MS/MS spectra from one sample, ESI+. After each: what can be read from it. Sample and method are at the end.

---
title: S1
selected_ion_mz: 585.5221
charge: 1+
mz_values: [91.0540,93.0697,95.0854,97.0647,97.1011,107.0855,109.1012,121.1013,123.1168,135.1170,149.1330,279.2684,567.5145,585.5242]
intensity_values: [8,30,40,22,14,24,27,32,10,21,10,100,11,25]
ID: Best ion formula, uncertain: C39H69O3+. This ion alone may not settle the call. Retention 56.5 min.
Fragment ions: m/z 91.0540 C7H7+; m/z 93.0697 C7H9+; m/z 95.0854 C7H11+; m/z 97.0647 C6H9O+; m/z 97.1011 C7H13+; m/z 107.0855 C8H11+; m/z 109.1012 C8H13+; m/z 121.1013 C9H13+; m/z 123.1168 C9H15+; m/z 135.1170 C10H15+; m/z 149.1330 C11H17+; m/z 279.2684 C19H35O+; m/z 567.5145 C39H67O2+ (H2O lost); m/z 585.5242 precursor

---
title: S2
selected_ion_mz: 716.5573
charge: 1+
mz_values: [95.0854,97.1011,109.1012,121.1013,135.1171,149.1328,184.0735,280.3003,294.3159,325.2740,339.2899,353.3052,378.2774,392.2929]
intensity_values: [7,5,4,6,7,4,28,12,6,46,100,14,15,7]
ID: Ion C40H79NO7P+, likely [M+H]+ of C40H78NO7P; structure open. Class: Glycerophospholipids. Retention 59.6 min.
Fragment ions: m/z 95.0854 C7H11+; m/z 97.1011 C7H13+; m/z 109.1012 C8H13+; m/z 121.1013 C9H13+; m/z 135.1171 C10H15+; m/z 184.0735 C5H15NO4P+; m/z 280.3003 C19H38N+; m/z 294.3159 C20H40N+; m/z 325.2740 C20H37O3+; m/z 339.2899 C21H39O3+; m/z 353.3052 C22H41O3+; m/z 378.2774 C19H41NO4P+; m/z 392.2929 C20H43NO4P+

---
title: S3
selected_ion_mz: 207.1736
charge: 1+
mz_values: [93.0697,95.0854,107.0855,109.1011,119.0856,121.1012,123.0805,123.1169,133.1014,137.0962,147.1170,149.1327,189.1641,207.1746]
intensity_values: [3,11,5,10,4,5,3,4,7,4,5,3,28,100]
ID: Ion C14H23O+, likely [M+H]+ of C14H22O; structure open. Retention 21.5 min.
Fragment ions: m/z 93.0697 C7H9+ (C7H14O lost); m/z 95.0854 C7H11+ (C7H12O lost); m/z 107.0855 C8H11+ (C6H12O lost); m/z 109.1011 C8H13+ (C6H10O lost); m/z 119.0856 C9H11+ (C5H12O lost); m/z 121.1012 C9H13+ (C5H10O lost); m/z 123.0805 C8H11O+ (C6H12 lost); m/z 123.1169 C9H15+ (C5H8O lost); m/z 133.1014 C10H13+ (C4H10O lost); m/z 137.0962 C9H13O+ (C5H10 lost); m/z 147.1170 C11H15+ (C3H8O lost); m/z 149.1327 C11H17+ (C3H6O lost); m/z 189.1641 C14H21+ (H2O lost); m/z 207.1746 precursor

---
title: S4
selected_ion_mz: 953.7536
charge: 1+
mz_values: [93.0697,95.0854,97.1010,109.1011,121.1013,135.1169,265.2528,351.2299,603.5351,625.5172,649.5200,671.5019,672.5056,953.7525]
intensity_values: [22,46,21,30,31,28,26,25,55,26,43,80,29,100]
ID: Best ion formula, uncertain: C61H102NaO6+. Retention 70.3 min.
Fragment ions: m/z 93.0697 C7H9+; m/z 95.0854 C7H11+; m/z 97.1010 C7H13+; m/z 109.1011 C8H13+; m/z 121.1013 C9H13+; m/z 135.1169 C10H15+; m/z 265.2528 C18H33O+; m/z 351.2299 C22H32NaO2+; m/z 953.7525 precursor

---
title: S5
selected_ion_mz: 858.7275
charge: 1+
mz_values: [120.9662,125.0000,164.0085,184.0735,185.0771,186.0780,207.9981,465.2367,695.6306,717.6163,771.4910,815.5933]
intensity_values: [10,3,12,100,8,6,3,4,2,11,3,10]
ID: Level 3: PC O-42:1 | C50H100NO7P | [M+H]+. Retention 64.5 min.
Fragment ions: m/z 184.0735 C5H15NO4P+; m/z 717.6163 C42H86O6P+ (C8H15NO lost)

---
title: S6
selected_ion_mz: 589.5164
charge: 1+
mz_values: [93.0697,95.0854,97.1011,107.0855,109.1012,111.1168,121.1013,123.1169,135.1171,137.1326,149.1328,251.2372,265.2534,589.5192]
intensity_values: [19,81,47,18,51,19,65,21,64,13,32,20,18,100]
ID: Ion C38H69O4+, likely [M+H-H2O]+ of C38H70O5; structure open. Retention 71.0 min.
Fragment ions: m/z 93.0697 C7H9+; m/z 95.0854 C7H11+; m/z 97.1011 C7H13+; m/z 107.0855 C8H11+; m/z 109.1012 C8H13+; m/z 111.1168 C8H15+; m/z 121.1013 C9H13+; m/z 123.1169 C9H15+; m/z 135.1171 C10H15+; m/z 137.1326 C10H17+; m/z 149.1328 C11H17+; m/z 251.2372 C17H31O+; m/z 265.2534 C18H33O+; m/z 589.5192 precursor

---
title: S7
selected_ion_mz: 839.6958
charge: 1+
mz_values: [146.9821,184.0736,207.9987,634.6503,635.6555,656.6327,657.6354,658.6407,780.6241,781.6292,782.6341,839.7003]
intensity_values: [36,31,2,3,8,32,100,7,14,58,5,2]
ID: [M+Na]+ of SM 42:0;O2, C47H97N2O6P. Retention 64.1 min.
Fragment ions: m/z 146.9821 C2H5NaO4P+; m/z 780.6241 C44H88NNaO6P+ (C3H9N lost); m/z 839.7003 precursor

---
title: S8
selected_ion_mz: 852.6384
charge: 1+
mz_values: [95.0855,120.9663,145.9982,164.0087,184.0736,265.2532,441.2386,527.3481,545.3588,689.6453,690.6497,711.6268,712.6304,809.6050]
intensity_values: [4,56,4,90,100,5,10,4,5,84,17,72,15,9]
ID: Ion formula C47H92NNaO8P+; adduct and structure open. Class: Glycerophospholipids. Retention 65.7 min.
Fragment ions: m/z 145.9982 C2H6NNaO3P+; m/z 164.0087 C2H8NNaO4P+; m/z 265.2532 C18H33O+; m/z 711.6268 C45H84NaO4+ (C2H8NO4P lost); m/z 809.6050 C45H87NaO8P+ (C2H5N lost)

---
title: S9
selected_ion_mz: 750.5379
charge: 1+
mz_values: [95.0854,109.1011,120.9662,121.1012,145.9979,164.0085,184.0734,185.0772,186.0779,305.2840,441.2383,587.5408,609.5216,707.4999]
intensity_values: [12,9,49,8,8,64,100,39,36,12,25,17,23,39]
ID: Ion formula C41H78NNaO7P+; adduct and structure open. Class: Glycerophospholipids. Retention 57.8 min.
Fragment ions: m/z 95.0854 C7H11+; m/z 109.1011 C8H13+; m/z 121.1012 C9H13+; m/z 145.9979 C2H6NNaO3P+; m/z 164.0085 C2H8NNaO4P+; m/z 305.2840 C21H37O+; m/z 441.2383 C21H39NaO6P+; m/z 609.5216 C39H70NaO3+ (C2H8NO4P lost); m/z 707.4999 C39H73NaO7P+ (C2H5N lost)

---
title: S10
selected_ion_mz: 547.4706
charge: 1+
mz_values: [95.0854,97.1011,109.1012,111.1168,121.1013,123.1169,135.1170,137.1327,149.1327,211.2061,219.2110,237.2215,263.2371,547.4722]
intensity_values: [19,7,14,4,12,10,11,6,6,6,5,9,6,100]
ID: Ion C35H63O4+, likely [M+H-H2O]+ of C35H64O5; structure open. Retention 69.8 min.
Fragment ions: m/z 95.0854 C7H11+; m/z 97.1011 C7H13+; m/z 109.1012 C8H13+; m/z 111.1168 C8H15+; m/z 121.1013 C9H13+; m/z 123.1169 C9H15+; m/z 135.1170 C10H15+; m/z 137.1327 C10H17+; m/z 149.1327 C11H17+; m/z 211.2061 C14H27O+; m/z 219.2110 C16H27+; m/z 237.2215 C16H29O+; m/z 263.2371 C18H31O+; m/z 547.4722 precursor

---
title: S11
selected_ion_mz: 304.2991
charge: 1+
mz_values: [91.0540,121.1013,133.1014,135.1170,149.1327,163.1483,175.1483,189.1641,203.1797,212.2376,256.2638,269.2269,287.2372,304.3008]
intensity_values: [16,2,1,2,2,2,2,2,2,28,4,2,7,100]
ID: Benzododecinium, CCCCCCCCCCCC[N+](C)(C)Cc1ccccc1 or a close isomer (C21H38N, [M]+). Retention 12.9 min.
Chance of each structure for C21H38N [M]+: Benzododecinium, CCCCCCCCCCCC[N+](C)(C)Cc1ccccc1 0.97; not listed 0.03
Fragment ions: m/z 91.0540 C7H7+; m/z 121.1013 C9H13+ (C12H25N lost); m/z 133.1014 C10H13+ (C11H25N lost); m/z 135.1170 C10H15+ (C11H23N lost); m/z 149.1327 C11H17+ (C10H21N lost); m/z 163.1483 C12H19+ (C9H19N lost); m/z 175.1483 C13H19+ (C8H19N lost); m/z 189.1641 C14H21+ (C7H17N lost); m/z 203.1797 C15H23+ (C6H15N lost); m/z 212.2376 C14H30N+ (C7H8 lost); m/z 304.3008 precursor

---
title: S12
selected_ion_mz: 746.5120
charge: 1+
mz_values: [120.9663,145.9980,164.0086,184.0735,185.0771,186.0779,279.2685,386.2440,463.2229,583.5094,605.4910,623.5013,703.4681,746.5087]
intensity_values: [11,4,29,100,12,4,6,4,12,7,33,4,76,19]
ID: Formula only (level 4): ion C43H73NO7P+; adduct uncertain. Retention 55.4 min.
Fragment ions: m/z 184.0735 C5H15NO4P+; m/z 279.2685 C19H35O+; m/z 463.2229 C25H36O6P+; m/z 583.5094 C39H67O3+ (C4H6NO4P lost); m/z 703.4681 C41H68O7P+ (C2H5N lost); m/z 746.5087 precursor

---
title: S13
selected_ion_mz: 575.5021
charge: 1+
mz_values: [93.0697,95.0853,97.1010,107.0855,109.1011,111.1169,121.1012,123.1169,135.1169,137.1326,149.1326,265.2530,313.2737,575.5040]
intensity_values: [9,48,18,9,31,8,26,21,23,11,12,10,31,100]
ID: Ion formula C37H67O4+; adduct and structure open. Retention 46.4 min.
Fragment ions: m/z 93.0697 C7H9+; m/z 95.0853 C7H11+; m/z 97.1010 C7H13+; m/z 107.0855 C8H11+; m/z 109.1011 C8H13+; m/z 111.1169 C8H15+; m/z 121.1012 C9H13+; m/z 123.1169 C9H15+; m/z 135.1169 C10H15+; m/z 137.1326 C10H17+; m/z 149.1326 C11H17+; m/z 265.2530 C18H33O+; m/z 313.2737 C19H37O3+; m/z 575.5040 precursor

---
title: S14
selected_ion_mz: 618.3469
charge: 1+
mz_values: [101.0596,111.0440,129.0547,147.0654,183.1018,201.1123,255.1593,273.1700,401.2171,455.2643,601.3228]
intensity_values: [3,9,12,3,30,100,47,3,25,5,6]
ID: (AA-BD)3 cyclic, O=C1CCCCC(=O)OCCCCOC(=O)CCCCC(=O)OCCCCOC(=O)CCCCC(=O)OCCCCO1 or a close isomer (C30H48O12, [M+NH4]+). Class: Carboxylic acids and derivatives. Retention 10.9 min.
Chance of each structure for C30H48O12 [M+NH4]+: (AA-BD)3 cyclic, O=C1CCCCC(=O)OCCCCOC(=O)CCCCC(=O)OCCCCOC(=O)CCCCC(=O)OCCCCO1 0.41; not listed 0.59
Fragment ions: m/z 111.0440 C6H7O2+; m/z 129.0547 C6H9O3+; m/z 183.1018 C10H15O3+; m/z 201.1123 C10H17O4+; m/z 255.1593 C14H23O4+; m/z 401.2171 C20H33O8+; m/z 455.2643 C24H39O8+ (C6H13NO4 lost); m/z 601.3228 C30H49O12+ (NH3 lost)

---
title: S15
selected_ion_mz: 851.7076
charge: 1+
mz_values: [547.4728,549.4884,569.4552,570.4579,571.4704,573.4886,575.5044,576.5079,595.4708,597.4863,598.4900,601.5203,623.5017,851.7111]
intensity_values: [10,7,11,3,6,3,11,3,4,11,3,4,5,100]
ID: Ion C53H96NaO6+, likely [M+Na]+ of C53H96O6; structure open. Retention 69.8 min.
Fragment ions: m/z 575.5044 C37H67O4+; m/z 595.4708 C37H64NaO4+; m/z 601.5203 C39H69O4+; m/z 623.5017 C39H68NaO4+; m/z 851.7111 precursor

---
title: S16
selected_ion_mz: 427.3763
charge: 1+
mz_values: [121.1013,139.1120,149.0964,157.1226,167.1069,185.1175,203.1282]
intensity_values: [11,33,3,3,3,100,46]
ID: Ion C26H51O4+, likely [M+H]+ of C26H50O4; structure open. Retention 47.6 min.
Chance of each structure for C26H50O4 [M+H]+: bis (2ethylhexyl) sebacate, CCCCC(CC)COC(=O)CCCCCCCCC(=O)OCC(CC)CCCC 0.22; Dioctyl sebacate, CCCCCCCCOC(=O)CCCCCCCCC(=O)OCCCCCCCC 0.09; not listed 0.69
Fragment ions: m/z 121.1013 C9H13+; m/z 139.1120 C9H15O+; m/z 185.1175 C10H17O3+; m/z 203.1282 C10H19O4+

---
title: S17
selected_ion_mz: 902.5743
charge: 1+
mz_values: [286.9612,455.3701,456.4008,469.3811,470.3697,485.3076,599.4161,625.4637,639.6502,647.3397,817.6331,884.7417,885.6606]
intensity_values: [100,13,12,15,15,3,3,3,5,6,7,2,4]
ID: Ion formula C47H85NO13P+; adduct and structure open. This ion alone may not settle the call. Retention 45.2 min.
Fragment ions: m/z 469.3811 C28H54O3P+

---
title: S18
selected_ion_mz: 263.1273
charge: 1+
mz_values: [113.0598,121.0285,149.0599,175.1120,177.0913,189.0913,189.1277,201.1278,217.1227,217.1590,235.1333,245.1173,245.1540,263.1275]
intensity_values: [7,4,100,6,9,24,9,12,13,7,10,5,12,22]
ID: Ion formula C15H19O4+; adduct and structure open. Retention 6.8 min.
Fragment ions: m/z 113.0598 C6H9O2+ (C9H10O2 lost); m/z 149.0599 C9H9O2+ (C6H10O2 lost); m/z 175.1120 C12H15O+ (C3H4O3 lost); m/z 177.0913 C11H13O2+ (C4H6O2 lost); m/z 189.0913 C12H13O2+ (C3H6O2 lost); m/z 189.1277 C13H17O+ (C2H2O3 lost); m/z 201.1278 C14H17O+ (CH2O3 lost); m/z 217.1227 C14H17O2+ (CH2O2 lost); m/z 235.1333 C14H19O3+ (CO lost); m/z 245.1173 C15H17O3+ (H2O lost); m/z 263.1275 precursor

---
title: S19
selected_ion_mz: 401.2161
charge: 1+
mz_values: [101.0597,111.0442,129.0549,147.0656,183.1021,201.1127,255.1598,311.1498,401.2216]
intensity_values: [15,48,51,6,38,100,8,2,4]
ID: Ion formula C20H33O8+; adduct and structure open. Retention 7.0 min.
Fragment ions: m/z 101.0597 C5H9O2+; m/z 111.0442 C6H7O2+; m/z 129.0549 C6H9O3+; m/z 147.0656 C6H11O4+; m/z 183.1021 C10H15O3+; m/z 201.1127 C10H17O4+; m/z 255.1598 C14H23O4+ (C6H10O4 lost); m/z 401.2216 precursor

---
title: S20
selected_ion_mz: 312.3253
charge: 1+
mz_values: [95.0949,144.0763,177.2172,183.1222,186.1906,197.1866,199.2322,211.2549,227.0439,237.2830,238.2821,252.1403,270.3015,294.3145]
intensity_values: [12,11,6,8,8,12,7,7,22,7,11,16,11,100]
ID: Ion formula C20H42NO+; adduct and structure open. Retention 33.8 min.
Fragment ions: m/z 294.3145 C20H40N+ (H2O lost)

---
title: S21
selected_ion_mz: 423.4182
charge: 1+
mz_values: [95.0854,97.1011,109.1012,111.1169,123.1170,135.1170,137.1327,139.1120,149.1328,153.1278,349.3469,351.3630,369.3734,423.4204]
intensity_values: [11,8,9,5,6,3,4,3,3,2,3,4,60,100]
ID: The ion is best explained as C28H55O2+. Retention 57.9 min.
Fragment ions: m/z 95.0854 C7H11+; m/z 97.1011 C7H13+; m/z 109.1012 C8H13+; m/z 111.1169 C8H15+; m/z 123.1170 C9H15+; m/z 135.1170 C10H15+; m/z 137.1327 C10H17+; m/z 139.1120 C9H15O+; m/z 149.1328 C11H17+; m/z 153.1278 C10H17O+; m/z 349.3469 C24H45O+ (C4H10O lost); m/z 351.3630 C24H47O+ (C4H8O lost); m/z 369.3734 C24H49O2+ (C4H6 lost); m/z 423.4204 precursor

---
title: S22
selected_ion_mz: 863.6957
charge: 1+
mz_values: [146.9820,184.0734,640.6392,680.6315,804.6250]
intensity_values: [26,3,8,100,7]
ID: Ion C49H97N2NaO6P+, likely [M+Na]+ of C49H97N2O6P; structure open. Retention 63.3 min.
Fragment ions: m/z 146.9820 C2H5NaO4P+; m/z 680.6315 C44H83NNaO2+ (C5H14NO4P lost); m/z 804.6250 C46H88NNaO6P+ (C3H9N lost)

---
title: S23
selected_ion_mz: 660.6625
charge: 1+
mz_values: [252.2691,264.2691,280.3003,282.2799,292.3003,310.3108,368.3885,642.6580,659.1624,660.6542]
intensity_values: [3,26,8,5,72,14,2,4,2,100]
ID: Level 3: Cer 44:1;O2 | C44H87NO3 | [M+H-H2O]+. Retention 67.1 min.
Fragment ions: m/z 252.2691 C17H34N+; m/z 264.2691 C18H34N+; m/z 280.3003 C19H38N+; m/z 282.2799 C18H36NO+; m/z 292.3003 C20H38N+; m/z 310.3108 C20H40NO+; m/z 642.6580 C44H84NO+ (H2O lost)

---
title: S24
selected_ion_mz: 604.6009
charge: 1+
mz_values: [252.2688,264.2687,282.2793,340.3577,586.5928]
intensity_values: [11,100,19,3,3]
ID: Cer 18:1;O2/22:0, C40H79NO3, [M+H-H2O]+; ceramide by its class-specific fragments. Retention 63.8 min.
Fragment ions: m/z 252.2688 C17H34N+; m/z 264.2687 C18H34N+; m/z 282.2793 C18H36NO+

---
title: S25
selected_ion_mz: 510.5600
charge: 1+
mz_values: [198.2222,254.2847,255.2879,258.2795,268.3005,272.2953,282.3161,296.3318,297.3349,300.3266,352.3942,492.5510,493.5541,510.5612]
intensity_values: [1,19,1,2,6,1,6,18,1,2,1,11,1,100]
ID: Ion C34H72NO+, likely [M+H]+ of C34H71NO; structure open. Retention 64.4 min.
Fragment ions: m/z 254.2847 C17H36N+; m/z 258.2795 C16H36NO+; m/z 268.3005 C18H38N+; m/z 282.3161 C19H40N+; m/z 296.3318 C20H42N+; m/z 300.3266 C19H42NO+; m/z 352.3942 C24H50N+ (C10H22O lost); m/z 492.5510 C34H70N+ (H2O lost); m/z 510.5612 precursor

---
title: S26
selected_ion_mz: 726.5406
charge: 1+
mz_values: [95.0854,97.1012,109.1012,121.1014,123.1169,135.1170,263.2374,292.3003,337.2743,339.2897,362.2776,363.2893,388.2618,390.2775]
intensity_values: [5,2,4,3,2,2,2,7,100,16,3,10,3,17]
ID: Ion C41H77NO7P+, likely [M+H]+ of C41H76NO7P; structure open. Retention 56.2 min.
Fragment ions: m/z 95.0854 C7H11+; m/z 109.1012 C8H13+; m/z 292.3003 C20H38N+; m/z 337.2743 C21H37O3+; m/z 339.2897 C21H39O3+; m/z 363.2893 C23H39O3+; m/z 390.2775 C20H41NO4P+

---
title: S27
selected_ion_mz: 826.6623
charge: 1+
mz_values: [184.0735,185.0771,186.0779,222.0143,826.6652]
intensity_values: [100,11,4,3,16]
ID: ether phosphatidylcholine; PC O-40:3; C48H92NO7P; [M+H]+. Retention 61.4 min.
Fragment ions: m/z 184.0735 C5H15NO4P+; m/z 826.6652 precursor

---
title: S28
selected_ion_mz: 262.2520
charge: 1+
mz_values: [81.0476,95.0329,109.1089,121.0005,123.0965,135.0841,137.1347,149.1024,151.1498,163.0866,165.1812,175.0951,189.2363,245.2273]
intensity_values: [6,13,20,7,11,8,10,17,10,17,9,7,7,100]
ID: Ion formula C18H32N+; adduct and structure open. Retention 21.3 min.
Fragment ions: m/z 245.2273 C18H29+ (NH3 lost)

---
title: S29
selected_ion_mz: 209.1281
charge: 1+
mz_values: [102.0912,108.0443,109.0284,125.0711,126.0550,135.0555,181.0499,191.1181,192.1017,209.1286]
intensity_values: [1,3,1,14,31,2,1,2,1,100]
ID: Ion formula C11H17N2O2+; adduct and structure open. Retention 7.8 min.
Fragment ions: m/z 108.0443 C6H6NO+ (C5H11NO lost); m/z 125.0711 C6H9N2O+ (C5H8O lost); m/z 126.0550 C6H8NO2+ (C5H9N lost); m/z 135.0555 C7H7N2O+ (C4H10O lost); m/z 191.1181 C11H15N2O+ (H2O lost); m/z 209.1286 precursor

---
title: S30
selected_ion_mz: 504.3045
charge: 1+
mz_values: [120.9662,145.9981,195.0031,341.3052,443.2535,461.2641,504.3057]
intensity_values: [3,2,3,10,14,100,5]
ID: [M+Na]+ of LPE 18:0, C23H48NO7P; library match, given at the level the spectrum supports. Retention 24.1 min.
Fragment ions: m/z 145.9981 C2H6NNaO3P+; m/z 195.0031 C3H9NaO6P+; m/z 341.3052 C21H41O3+ (C2H7NNaO4P lost); m/z 443.2535 C21H41NaO6P+ (C2H7NO lost); m/z 461.2641 C21H43NaO7P+ (C2H5N lost); m/z 504.3057 precursor

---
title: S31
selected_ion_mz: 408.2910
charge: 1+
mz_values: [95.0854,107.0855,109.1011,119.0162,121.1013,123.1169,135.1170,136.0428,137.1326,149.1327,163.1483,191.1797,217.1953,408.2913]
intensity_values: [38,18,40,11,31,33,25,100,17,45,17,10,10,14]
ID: Ion C24H42NO2S+, likely [M+H]+ of C24H41NO2S; structure open. Retention 28.0 min.
Chance of each structure for C24H41NO2S [M+H]+: COC(=O)C(N)CSCC=C(C)CCC=C(C)CCC=C(C)CCC=C(C)C 0.33; COC(=O)C(CS)NCC=C(C)CCC=C(C)CCC=C(C)CCC=C(C)C 0.05; COC(=O)C(N)CSC(C=C(C)CCC=C(C)C)CC=C(C)CCC=C(C)C 0.03; not listed 0.59
Fragment ions: m/z 95.0854 C7H11+; m/z 107.0855 C8H11+; m/z 109.1011 C8H13+; m/z 119.0162 C4H7O2S+; m/z 121.1013 C9H13+; m/z 123.1169 C9H15+; m/z 135.1170 C10H15+; m/z 136.0428 C4H10NO2S+; m/z 137.1326 C10H17+; m/z 149.1327 C11H17+; m/z 163.1483 C12H19+; m/z 191.1797 C14H23+; m/z 217.1953 C16H25+ (C8H17NO2S lost); m/z 408.2913 precursor

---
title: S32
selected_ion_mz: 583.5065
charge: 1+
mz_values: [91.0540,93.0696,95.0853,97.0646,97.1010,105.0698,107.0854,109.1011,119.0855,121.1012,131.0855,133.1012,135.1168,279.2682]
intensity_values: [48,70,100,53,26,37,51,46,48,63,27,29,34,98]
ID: Best ion formula, uncertain: C39H67O3+. Retention 55.2 min.
Fragment ions: m/z 91.0540 C7H7+; m/z 93.0696 C7H9+; m/z 95.0853 C7H11+; m/z 97.0646 C6H9O+; m/z 97.1010 C7H13+; m/z 105.0698 C8H9+; m/z 107.0854 C8H11+; m/z 109.1011 C8H13+; m/z 119.0855 C9H11+; m/z 121.1012 C9H13+; m/z 131.0855 C10H11+; m/z 133.1012 C10H13+; m/z 135.1168 C10H15+; m/z 279.2682 C19H35O+

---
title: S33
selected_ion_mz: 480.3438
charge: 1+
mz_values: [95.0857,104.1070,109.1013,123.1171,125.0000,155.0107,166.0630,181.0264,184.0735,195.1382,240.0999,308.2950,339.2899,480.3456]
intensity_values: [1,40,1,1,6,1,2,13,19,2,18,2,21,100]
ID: Ion C24H51NO6P+, likely [M+H]+ of C24H50NO6P; structure open. Retention 20.6 min.
Fragment ions: m/z 104.1070 C5H14NO+; m/z 125.0000 C2H6O4P+; m/z 166.0630 C5H13NO3P+; m/z 181.0264 C5H10O5P+; m/z 184.0735 C5H15NO4P+; m/z 195.1382 C12H19O2+; m/z 240.0999 C8H19NO5P+; m/z 308.2950 C20H38NO+ (C4H13O5P lost); m/z 339.2899 C21H39O3+ (C3H12NO3P lost); m/z 480.3456 precursor

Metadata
Organism: Homo sapiens
MS platform: LTQ Orbitrap Velos
Treatment: MERS-CoV delta16 mutant infection
Material: Calu-3 2B4 cells
Method: lipidomics, positive mode
Time: 12 hours
Study: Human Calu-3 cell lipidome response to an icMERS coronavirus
